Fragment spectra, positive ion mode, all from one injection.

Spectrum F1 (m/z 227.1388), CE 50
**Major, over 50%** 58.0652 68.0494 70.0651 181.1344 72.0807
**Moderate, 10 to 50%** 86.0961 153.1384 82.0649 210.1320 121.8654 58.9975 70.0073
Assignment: Ion C11H19N2O3+, likely [M+H]+ of C11H18N2O3; structure open. Observed at 633 s.
Assigned peaks: 58.0652 = C3H8N+; 68.0494 = C4H6N+; 70.0651 = C4H8N+; 72.0807 = C4H10N+; 82.0649 = C5H8N+; 86.0961 = C5H12N+; 153.1384 = C9H17N2+; 181.1344 = C10H17N2O+
Chance of each structure for C11H18N2O3 [M+H]+: cyclo(L-Leu-L-4-Hyp), CC(C)CC1NC(=O)C2CC(O)CN2C1=O (12%); CC(C)CC1NC(=O)C2C(O)CCN2C1=O (10%); CCC(C)C1NC(=O)C2C(O)CCN2C1=O (7%); CCC(C)C1NC(=O)C2CCC(O)N2C1=O (4%); Staphyloamide A, CCC(C)C1NC(=O)C2(O)CCCN2C1=O (4%); other (63%)

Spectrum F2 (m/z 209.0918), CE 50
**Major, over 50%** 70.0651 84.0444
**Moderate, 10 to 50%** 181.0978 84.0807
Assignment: The ion is C10H13N2O3+. Class: Carboxylic acids and derivatives. Observed at 632 s.
Assigned peaks: 70.0651 = C4H8N+; 84.0444 = C4H6NO+; 84.0807 = C5H10N+; 181.0978 = C9H13N2O2+
Chance of each structure: 1,7-diazatricyclo[7.3.0.03,7]dodecane-2,6,8-trione, O=C1C2CCC(=O)N2C(=O)C2CCCN12 as [M+H]+ (21%); Cyclo(Pro-Glu), O=C(O)CCC1NC(=O)C2CCCN2C1=O as [M+H-H2O]+ (10%); PyroGlu-Pro, O=C1CCC(C(=O)N2CCCC2C(=O)O)N1 as [M+H-H2O]+ (6%); other (63%)

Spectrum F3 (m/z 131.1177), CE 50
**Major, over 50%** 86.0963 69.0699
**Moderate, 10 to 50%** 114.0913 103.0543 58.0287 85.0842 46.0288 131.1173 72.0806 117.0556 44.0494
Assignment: Ion C6H15N2O+, likely [M+H]+ of C6H14N2O; structure open. Observed at 632 s.
Assigned peaks: 44.0494 = C2H6N+; 46.0288 = CH4NO+; 58.0287 = C2H4NO+; 69.0699 = C5H9+; 72.0806 = C4H10N+; 86.0963 = C5H12N+; 114.0913 = C6H12NO+; 131.1173 = C6H15N2O+ precursor
Chance of each structure for C6H14N2O [M+H]+: N-(5-aminopentyl)formamide, NCCCCCNC=O (45%); other (55%)

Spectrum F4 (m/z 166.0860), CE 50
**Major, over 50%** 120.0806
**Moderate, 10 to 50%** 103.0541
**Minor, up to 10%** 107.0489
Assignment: [M+H]+, C9H11NO2, NC(Cc1ccccc1)C(=O)O, Phenylalanine [level 2]. Observed at 631 s.
Assigned peaks: 103.0541 = C8H7+; 107.0489 = C7H7O+; 120.0806 = C8H10N+

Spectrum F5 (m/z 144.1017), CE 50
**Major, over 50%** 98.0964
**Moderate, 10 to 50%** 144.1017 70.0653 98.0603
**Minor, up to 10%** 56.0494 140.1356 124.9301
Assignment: The ion is C7H14NO2+. Observed at 631 s.
Assigned peaks: 56.0494 = C3H6N+; 70.0653 = C4H8N+; 98.0603 = C5H8NO+; 98.0964 = C6H12N+; 144.1017 = C7H14NO2+ precursor

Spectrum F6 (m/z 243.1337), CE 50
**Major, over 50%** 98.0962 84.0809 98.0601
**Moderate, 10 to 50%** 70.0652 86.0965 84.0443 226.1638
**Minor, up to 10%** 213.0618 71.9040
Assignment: The ion is C11H19N2O4+. Observed at 633 s.
Assigned peaks: 70.0652 = C4H8N+; 84.0443 = C4H6NO+; 84.0809 = C5H10N+; 86.0965 = C5H12N+; 98.0601 = C5H8NO+; 98.0962 = C6H12N+

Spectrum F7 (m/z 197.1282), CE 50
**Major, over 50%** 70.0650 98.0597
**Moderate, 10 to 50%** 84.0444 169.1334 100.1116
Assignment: The ion is C10H17N2O2+. Observed at 631 s.
Assigned peaks: 70.0650 = C4H8N+; 84.0444 = C4H6NO+; 98.0597 = C5H8NO+; 100.1116 = C6H14N+; 169.1334 = C9H17N2O+

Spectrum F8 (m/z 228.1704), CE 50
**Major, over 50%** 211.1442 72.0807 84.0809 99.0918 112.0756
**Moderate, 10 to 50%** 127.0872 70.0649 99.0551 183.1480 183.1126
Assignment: The ion is C11H22N3O2+. Observed at 632 s.
Assigned peaks: 70.0649 = C4H8N+; 72.0807 = C4H10N+; 84.0809 = C5H10N+; 99.0551 = C4H7N2O+; 99.0918 = C5H11N2+; 112.0756 = C6H10NO+; 127.0872 = C6H11N2O+; 183.1126 = C9H15N2O2+; 211.1442 = C11H19N2O2+

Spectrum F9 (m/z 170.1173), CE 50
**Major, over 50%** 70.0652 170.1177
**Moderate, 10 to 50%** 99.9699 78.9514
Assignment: The ion is C9H16NO2+. Observed at 633 s.
Assigned peaks: 70.0652 = C4H8N+; 170.1177 = C9H16NO2+ precursor

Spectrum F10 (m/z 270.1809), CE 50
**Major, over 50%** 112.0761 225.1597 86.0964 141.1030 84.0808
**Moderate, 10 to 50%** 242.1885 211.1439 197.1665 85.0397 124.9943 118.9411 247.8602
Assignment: The ion is C13H24N3O3+. Observed at 633 s.
Assigned peaks: 84.0808 = C5H10N+; 85.0397 = C3H5N2O+; 86.0964 = C5H12N+; 112.0761 = C6H10NO+; 141.1030 = C7H13N2O+; 211.1439 = C11H19N2O2+; 225.1597 = C12H21N2O2+

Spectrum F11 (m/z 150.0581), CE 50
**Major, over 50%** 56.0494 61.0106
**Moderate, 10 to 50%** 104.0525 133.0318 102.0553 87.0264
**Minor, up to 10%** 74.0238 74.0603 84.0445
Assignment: [M+H]+, C5H11NO2S, CSCCC(N)C(=O)O, Methionine [level 2]. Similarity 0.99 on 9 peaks. Observed at 631 s.
Assigned peaks: 56.0494 = C3H6N+; 61.0106 = C2H5S+; 74.0238 = C2H4NO2+; 74.0603 = C3H8NO+; 84.0445 = C4H6NO+; 87.0264 = C4H7S+; 102.0553 = C4H8NO2+; 104.0525 = C4H10NS+; 133.0318 = C5H9O2S+

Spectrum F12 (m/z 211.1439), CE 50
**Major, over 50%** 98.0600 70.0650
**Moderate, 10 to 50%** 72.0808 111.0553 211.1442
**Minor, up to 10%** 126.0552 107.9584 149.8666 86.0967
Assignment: The ion is C11H19N2O2+. Observed at 631 s.
Assigned peaks: 70.0650 = C4H8N+; 72.0808 = C4H10N+; 86.0967 = C5H12N+; 98.0600 = C5H8NO+; 111.0553 = C5H7N2O+; 126.0552 = C6H8NO2+; 211.1442 = C11H19N2O2+ precursor

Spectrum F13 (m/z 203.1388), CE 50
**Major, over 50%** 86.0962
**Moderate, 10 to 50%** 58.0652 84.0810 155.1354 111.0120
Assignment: The ion is C9H19N2O3+. Observed at 633 s.
Assigned peaks: 58.0652 = C3H8N+; 84.0810 = C5H10N+; 86.0962 = C5H12N+

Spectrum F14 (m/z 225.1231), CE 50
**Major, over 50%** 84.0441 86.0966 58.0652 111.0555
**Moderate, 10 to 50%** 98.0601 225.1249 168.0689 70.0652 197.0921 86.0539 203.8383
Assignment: The ion is C11H17N2O3+. Observed at 634 s.
Assigned peaks: 58.0652 = C3H8N+; 70.0652 = C4H8N+; 84.0441 = C4H6NO+; 86.0966 = C5H12N+; 98.0601 = C5H8NO+; 111.0555 = C5H7N2O+; 197.0921 = C9H13N2O3+; 225.1249 = C11H17N2O3+ precursor

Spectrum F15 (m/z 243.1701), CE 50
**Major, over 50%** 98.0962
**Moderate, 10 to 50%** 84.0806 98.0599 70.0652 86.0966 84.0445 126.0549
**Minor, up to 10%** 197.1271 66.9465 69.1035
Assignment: The ion is C12H23N2O3+. Observed at 632 s.
Assigned peaks: 70.0652 = C4H8N+; 84.0445 = C4H6NO+; 84.0806 = C5H10N+; 86.0966 = C5H12N+; 98.0599 = C5H8NO+; 98.0962 = C6H12N+; 126.0549 = C6H8NO2+

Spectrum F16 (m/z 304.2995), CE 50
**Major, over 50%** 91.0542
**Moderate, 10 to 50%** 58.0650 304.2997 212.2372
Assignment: Benzododecinium, CCCCCCCCCCCC[N+](C)(C)Cc1ccccc1 or a close isomer (C21H38N, [M]+). Observed at 632 s.
Assigned peaks: 58.0650 = C3H8N+; 91.0542 = C7H7+; 212.2372 = C14H30N+; 304.2997 = C21H38N+ precursor
Chance of each structure for C21H38N [M]+: Benzododecinium, CCCCCCCCCCCC[N+](C)(C)Cc1ccccc1 (97%); other (3%)

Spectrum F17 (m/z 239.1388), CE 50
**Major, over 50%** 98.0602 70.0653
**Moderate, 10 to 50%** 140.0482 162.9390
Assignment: The ion is C12H19N2O3+. Observed at 633 s.
Assigned peaks: 70.0653 = C4H8N+; 98.0602 = C5H8NO+

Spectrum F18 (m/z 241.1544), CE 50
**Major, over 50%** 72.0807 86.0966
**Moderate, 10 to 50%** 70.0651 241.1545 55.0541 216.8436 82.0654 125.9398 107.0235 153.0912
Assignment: The ion is C12H21N2O3+. Observed at 631 s.
Assigned peaks: 55.0541 = C4H7+; 70.0651 = C4H8N+; 72.0807 = C4H10N+; 82.0654 = C5H8N+; 86.0966 = C5H12N+; 107.0235 = C5H3N2O+; 153.0912 = C9H13O2+; 241.1545 = C12H21N2O3+ precursor

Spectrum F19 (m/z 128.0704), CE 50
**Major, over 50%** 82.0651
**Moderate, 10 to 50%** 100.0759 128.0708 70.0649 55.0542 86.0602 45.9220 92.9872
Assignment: The ion is C6H10NO2+. Observed at 634 s.
Assigned peaks: 55.0542 = C4H7+; 70.0649 = C4H8N+; 82.0651 = C5H8N+; 86.0602 = C4H8NO+; 100.0759 = C5H10NO+; 128.0708 = C6H10NO2+ precursor

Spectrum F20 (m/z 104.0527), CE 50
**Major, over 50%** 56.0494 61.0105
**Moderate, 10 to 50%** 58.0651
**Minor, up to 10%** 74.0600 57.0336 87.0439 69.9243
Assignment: The ion is C4H10NS+. May be an in-source fragment. Observed at 632 s.
Assigned peaks: 56.0494 = C3H6N+; 58.0651 = C3H8N+; 61.0105 = C2H5S+

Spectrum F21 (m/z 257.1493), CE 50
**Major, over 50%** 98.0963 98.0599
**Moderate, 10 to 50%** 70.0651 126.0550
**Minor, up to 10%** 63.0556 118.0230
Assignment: Ion C12H21N2O4+, likely [M+H]+ of C12H20N2O4; structure open. Observed at 632 s.
Assigned peaks: 70.0651 = C4H8N+; 98.0599 = C5H8NO+; 98.0963 = C6H12N+; 126.0550 = C6H8NO2+
Chance of each structure for C12H20N2O4 [M+H]+: CCC(C)C(NC(=O)CN1CCCC1=O)C(=O)O (10%); CC(C)CC(NC(=O)C1CCCN1C=O)C(=O)O (in silico) (6%); CCC(C)C(NC(=O)C1CCCN1C=O)C(=O)O (in silico) (5%); CC(C)CC(NC(=O)CN1CCCC1=O)C(=O)O (3%); other (76%)

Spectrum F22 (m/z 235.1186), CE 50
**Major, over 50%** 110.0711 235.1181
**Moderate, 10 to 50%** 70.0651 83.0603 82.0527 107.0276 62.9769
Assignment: The ion is C11H15N4O2+. Observed at 631 s.
Assigned peaks: 70.0651 = C4H8N+; 83.0603 = C4H7N2+; 110.0711 = C5H8N3+; 235.1181 = C11H15N4O2+ precursor

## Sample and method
Acquired on: Thermo Orbitrap Exploris 240
Run type: blank
Run details: material: Bacterial cells
Dataset: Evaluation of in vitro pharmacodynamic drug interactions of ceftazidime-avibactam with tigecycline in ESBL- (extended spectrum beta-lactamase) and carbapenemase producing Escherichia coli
